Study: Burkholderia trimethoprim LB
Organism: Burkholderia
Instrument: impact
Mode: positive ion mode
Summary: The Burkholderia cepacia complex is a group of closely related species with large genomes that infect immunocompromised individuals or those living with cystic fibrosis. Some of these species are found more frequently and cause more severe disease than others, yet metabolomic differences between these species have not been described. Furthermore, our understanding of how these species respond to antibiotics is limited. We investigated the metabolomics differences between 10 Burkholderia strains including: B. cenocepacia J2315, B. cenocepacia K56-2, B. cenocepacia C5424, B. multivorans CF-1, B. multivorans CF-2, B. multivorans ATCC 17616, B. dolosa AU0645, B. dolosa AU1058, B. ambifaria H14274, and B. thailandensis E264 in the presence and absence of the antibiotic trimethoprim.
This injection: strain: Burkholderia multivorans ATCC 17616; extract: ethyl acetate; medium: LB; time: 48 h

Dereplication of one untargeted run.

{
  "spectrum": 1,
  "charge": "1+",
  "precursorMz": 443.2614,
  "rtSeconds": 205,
  "msms": {"233.1252": [100, "C11H18N2NaO2+"],"234.1285": 10,"251.1361": 15}
}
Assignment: Ion formula C22H36N4NaO4+; adduct and structure open. (p = 0.97)

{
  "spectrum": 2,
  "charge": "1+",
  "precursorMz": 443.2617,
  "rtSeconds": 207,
  "msms": {"233.1252": [100, "C11H18N2NaO2+"],"234.1286": 11,"251.1358": [12, "C11H20N2NaO3+"]}
}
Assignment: Ion formula C22H36N4NaO4+; adduct and structure open. (p = 0.97)

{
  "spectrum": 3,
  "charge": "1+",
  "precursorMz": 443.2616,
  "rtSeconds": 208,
  "msms": {"233.1251": [100, "C11H18N2NaO2+"],"234.1288": 12,"251.1360": 11}
}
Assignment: Ion formula C22H36N4NaO4+; adduct and structure open. (p = 0.97)

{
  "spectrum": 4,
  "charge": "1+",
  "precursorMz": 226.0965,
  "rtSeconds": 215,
  "msms": {"83.0600": [41, "C4H7N2+"],"109.0388": [43, "C5H5N2O+"],"116.0490": [8, "C8H6N+"],"118.0647": [4, "C8H8N+"],"127.0492": 21,"144.0440": [100, "C9H6NO+"],"145.0480": 9,"179.0592": [5, "C12H7N2+"],"181.0759": [7, "C12H9N2+"],"226.0968": [95, "C13H12N3O+ (precursor)"]}
}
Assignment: Likely formula C13H11N3O ([M+H]+, ion C13H12N3O+). (p = 1.00).
Chance of each structure for C13H11N3O [M+H]+: 1H-indol-3-yl-(1-methylimidazol-2-yl)methanone, Cn1ccnc1C(=O)c1c[nH]c2ccccc12, p=10% | not listed, p=90%

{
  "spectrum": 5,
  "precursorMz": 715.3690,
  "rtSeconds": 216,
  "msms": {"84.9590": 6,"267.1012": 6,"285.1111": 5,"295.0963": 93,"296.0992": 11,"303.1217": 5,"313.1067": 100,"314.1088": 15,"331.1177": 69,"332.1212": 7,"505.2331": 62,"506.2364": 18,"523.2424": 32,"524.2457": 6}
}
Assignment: No confident match or formula.

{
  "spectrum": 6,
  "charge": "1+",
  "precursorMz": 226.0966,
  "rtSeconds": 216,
  "msms": {"83.0601": [35, "C4H7N2+"],"109.0387": [32, "C5H5N2O+"],"116.0497": [9, "C8H6N+"],"127.0498": 18,"144.0435": [81, "C9H6NO+"],"145.0471": 8,"181.0753": [4, "C12H9N2+"],"226.0966": [100, "C13H12N3O+ (precursor)"]}
}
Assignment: Likely formula C13H11N3O ([M+H]+, ion C13H12N3O+). (p = 1.00).
Chance of each structure for C13H11N3O [M+H]+: 1H-indol-3-yl-(1-methylimidazol-2-yl)methanone, Cn1ccnc1C(=O)c1c[nH]c2ccccc12, p=10% | not listed, p=90%

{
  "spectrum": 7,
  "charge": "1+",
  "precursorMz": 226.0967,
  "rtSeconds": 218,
  "msms": {"83.0599": [37, "C4H7N2+"],"109.0392": [31, "C5H5N2O+"],"116.0489": [8, "C8H6N+"],"127.0494": 16,"144.0436": [68, "C9H6NO+"],"145.0460": 8,"179.0598": [5, "C12H7N2+"],"226.0965": [100, "C13H12N3O+ (precursor)"]}
}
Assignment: Likely formula C13H11N3O ([M+H]+, ion C13H12N3O+). Class: Indoles and derivatives. (p = 1.00).
Chance of each structure for C13H11N3O [M+H]+: 1H-indol-3-yl-(1-methylimidazol-2-yl)methanone, Cn1ccnc1C(=O)c1c[nH]c2ccccc12, p=10% | not listed, p=90%

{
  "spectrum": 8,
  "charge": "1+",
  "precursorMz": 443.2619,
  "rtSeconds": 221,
  "msms": {"233.1252": [100, "C11H18N2NaO2+"],"234.1285": 11,"251.1361": 11}
}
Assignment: Ion formula C22H36N4NaO4+; adduct and structure open. (p = 0.97)

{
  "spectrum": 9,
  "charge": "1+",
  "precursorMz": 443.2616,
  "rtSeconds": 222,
  "msms": {"233.1254": [100, "C11H18N2NaO2+"],"234.1289": 13,"251.1358": [12, "C11H20N2NaO3+"]}
}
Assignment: Ion formula C22H36N4NaO4+; adduct and structure open. (p = 0.97)

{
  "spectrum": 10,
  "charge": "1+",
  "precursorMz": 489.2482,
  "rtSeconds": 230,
  "msms": {"70.0648": [6, "C4H8N+"],"120.0801": [11, "C8H10N+"],"211.1436": [4, "C11H19N2O2+"],"217.1324": [6, "C13H17N2O+"],"245.1279": [100, "C14H17N2O2+"],"246.1315": 15}
}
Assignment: Ion formula C28H33N4O4+; adduct and structure open. Class: Carboxylic acids and derivatives. (p = 1.00)

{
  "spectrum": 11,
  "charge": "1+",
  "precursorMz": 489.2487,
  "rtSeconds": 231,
  "msms": {"70.0646": [8, "C4H8N+"],"120.0800": [12, "C8H10N+"],"217.1327": [4, "C13H17N2O+"],"245.1278": [100, "C14H17N2O2+"],"246.1313": 16}
}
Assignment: Ion formula C28H33N4O4+; adduct and structure open. Class: Carboxylic acids and derivatives. (p = 1.00)

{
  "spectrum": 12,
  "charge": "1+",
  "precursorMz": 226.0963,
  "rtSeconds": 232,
  "msms": {"83.0599": [33, "C4H7N2+"],"109.0391": [38, "C5H5N2O+"],"116.0484": [6, "C8H6N+"],"118.0641": [3, "C8H8N+"],"127.0497": 18,"144.0439": [75, "C9H6NO+"],"145.0474": 7,"226.0968": [100, "C13H12N3O+ (precursor)"]}
}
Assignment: Likely formula C13H11N3O ([M+H]+, ion C13H12N3O+). Class: Indoles and derivatives. (p = 1.00).
Chance of each structure for C13H11N3O [M+H]+: 1H-indol-3-yl-(1-methylimidazol-2-yl)methanone, Cn1ccnc1C(=O)c1c[nH]c2ccccc12, p=10% | not listed, p=90%

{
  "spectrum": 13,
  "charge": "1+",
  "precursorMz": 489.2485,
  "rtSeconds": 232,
  "msms": {"70.0645": [7, "C4H8N+"],"120.0800": [10, "C8H10N+"],"245.1279": [100, "C14H17N2O2+"],"246.1315": 12}
}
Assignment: Ion formula C28H33N4O4+; adduct and structure open. Class: Carboxylic acids and derivatives. (p = 1.00)

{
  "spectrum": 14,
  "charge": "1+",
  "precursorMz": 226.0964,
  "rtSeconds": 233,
  "msms": {"83.0599": [38, "C4H7N2+"],"109.0393": [39, "C5H5N2O+"],"116.0490": [5, "C8H6N+"],"118.0653": [3, "C8H8N+"],"127.0494": 20,"144.0437": [81, "C9H6NO+"],"145.0472": 6,"181.0753": [3, "C12H9N2+"],"226.0970": [100, "C13H12N3O+ (precursor)"]}
}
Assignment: Likely formula C13H11N3O ([M+H]+, ion C13H12N3O+). (p = 1.00).
Chance of each structure for C13H11N3O [M+H]+: 1H-indol-3-yl-(1-methylimidazol-2-yl)methanone, Cn1ccnc1C(=O)c1c[nH]c2ccccc12, p=10% | not listed, p=90%

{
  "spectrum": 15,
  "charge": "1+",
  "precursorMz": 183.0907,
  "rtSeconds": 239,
  "msms": {"70.0646": 3,"91.0536": [10, "C7H7+"],"115.0533": [23, "C9H7+"],"142.0412": 7,"142.0642": [6, "C10H8N+"],"151.0462": 8,"160.0515": 10,"168.0665": [6, "C11H8N2+•"],"169.0565": 14,"183.0909": [100, "C12H11N2+ (precursor)"]}
}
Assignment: Best structure, with high confidence: Harman, Cc1nccc2c1[nH]c1ccccc12 (C12H10N2, [M+H]+). (p = 0.92).
Chance of each structure for C12H10N2 [M+H]+: Harman, Cc1nccc2c1[nH]c1ccccc12, p=92% | not listed, p=8%

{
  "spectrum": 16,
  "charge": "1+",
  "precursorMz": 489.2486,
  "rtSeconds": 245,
  "msms": {"70.0644": [7, "C4H8N+"],"120.0799": [11, "C8H10N+"],"217.1329": [4, "C13H17N2O+"],"245.1274": [100, "C14H17N2O2+"],"246.1310": 15}
}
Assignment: Ion formula C28H33N4O4+; adduct and structure open. (p = 1.00)

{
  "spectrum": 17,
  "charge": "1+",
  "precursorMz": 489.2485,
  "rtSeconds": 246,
  "msms": {"70.0645": [5, "C4H8N+"],"120.0801": [12, "C8H10N+"],"217.1327": [4, "C13H17N2O+"],"245.1277": [100, "C14H17N2O2+"],"246.1312": 15}
}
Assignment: Ion formula C28H33N4O4+; adduct and structure open. (p = 1.00)

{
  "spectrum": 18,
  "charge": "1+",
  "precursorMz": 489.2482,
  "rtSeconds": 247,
  "msms": {"70.0647": [6, "C4H8N+"],"120.0802": [12, "C8H10N+"],"245.1279": [100, "C14H17N2O2+"],"246.1312": 15}
}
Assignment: Ion formula C28H33N4O4+; adduct and structure open. (p = 1.00)

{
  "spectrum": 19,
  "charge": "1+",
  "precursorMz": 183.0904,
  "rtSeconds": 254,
  "msms": {"91.0536": [3, "C7H7+"],"115.0535": [17, "C9H7+"],"116.0568": 2,"129.0695": [1, "C10H9+"],"130.0641": [1, "C9H8N+"],"138.0562": 1,"142.0410": 2,"142.0641": [5, "C10H8N+"],"151.0465": 2,"156.0789": [1, "C11H10N+"],"160.0513": 4,"167.0620": 1,"168.0672": [5, "C11H8N2+•"],"169.0566": 3,"183.0910": [100, "C12H11N2+ (precursor)"]}
}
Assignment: Ion formula C12H11N2+; adduct and structure open. (p = 1.00)

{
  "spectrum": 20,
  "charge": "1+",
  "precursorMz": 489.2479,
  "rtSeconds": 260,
  "msms": {"70.0644": [8, "C4H8N+"],"120.0801": [14, "C8H10N+"],"154.0730": 4,"217.1328": [5, "C13H17N2O+"],"245.1276": [100, "C14H17N2O2+"],"246.1310": 15}
}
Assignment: Ion formula C28H33N4O4+; adduct and structure open. (p = 1.00)

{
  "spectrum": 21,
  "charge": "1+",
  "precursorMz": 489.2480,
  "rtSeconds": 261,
  "msms": {"70.0646": [9, "C4H8N+"],"120.0802": [14, "C8H10N+"],"154.0732": 5,"217.1333": [5, "C13H17N2O+"],"245.1279": [100, "C14H17N2O2+"],"246.1310": 15}
}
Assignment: Ion formula C28H33N4O4+; adduct and structure open. (p = 1.00)

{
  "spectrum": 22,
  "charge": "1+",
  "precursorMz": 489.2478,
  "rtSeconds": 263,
  "msms": {"70.0645": [8, "C4H8N+"],"120.0800": [13, "C8H10N+"],"154.0729": 5,"217.1331": [5, "C13H17N2O+"],"245.1278": [100, "C14H17N2O2+"],"246.1310": 15}
}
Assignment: Ion formula C28H33N4O4+; adduct and structure open. (p = 1.00)

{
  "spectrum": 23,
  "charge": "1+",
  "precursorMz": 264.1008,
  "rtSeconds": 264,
  "msms": {"70.0648": 7,"91.0535": [10, "C7H7+"],"120.0797": 10,"138.0560": 5,"142.0389": 6,"160.0516": [6, "C10H8O2+•"],"169.0566": 5,"199.0620": [9, "C12H9NO2+•"],"264.1011": [100, "C17H14NO2+ (precursor)"]}
}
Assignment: Level 4: C17H14NO2+.

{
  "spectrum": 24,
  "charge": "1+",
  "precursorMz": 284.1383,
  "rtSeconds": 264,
  "msms": {"130.0643": [100, "C9H8N+ indolylmethyl (quinolinium)"],"131.0680": 10,"132.0795": [4, "C9H10N+ (*Cc1c[nH]c2ccccc12)"],"170.0600": [6, "C11H8NO+"],"284.1391": [28, "C16H18N3O2+ (precursor)"]}
}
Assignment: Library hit: cyclo(L-Trp-L-Pro); C16H17N3O2; [M+H]+; c1(CC2NC(=O)C3CCCN3C2=O)c[nH]c2ccccc12.

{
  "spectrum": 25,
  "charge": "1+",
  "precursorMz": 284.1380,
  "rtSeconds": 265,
  "msms": {"130.0643": [100, "C9H8N+ indolylmethyl (quinolinium)"],"131.0675": 12,"132.0795": [7, "C9H10N+ (*Cc1c[nH]c2ccccc12)"],"170.0582": [5, "C11H8NO+"],"284.1386": [19, "C16H18N3O2+ (precursor)"]}
}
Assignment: C16H17N3O2, seen as [M+H]+. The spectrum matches cyclo(L-Trp-L-Pro), O=C1NC(Cc2c[nH]c3ccccc23)C(=O)N2CCCC12 (MSI level 2).
